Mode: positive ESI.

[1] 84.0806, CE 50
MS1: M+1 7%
m/z 53.0419;4.59% 56.0495;21.92%(C3H6N+ loss of C2H4) 84.0807;100.00%(C5H10N+ (precursor)).
Call: Ion formula C5H10N+; adduct and structure open. RT = 1033 s

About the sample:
MS platform: Thermo Orbitrap Exploris 240
Run type: blank
Run details: material: Bacterial cells
Study: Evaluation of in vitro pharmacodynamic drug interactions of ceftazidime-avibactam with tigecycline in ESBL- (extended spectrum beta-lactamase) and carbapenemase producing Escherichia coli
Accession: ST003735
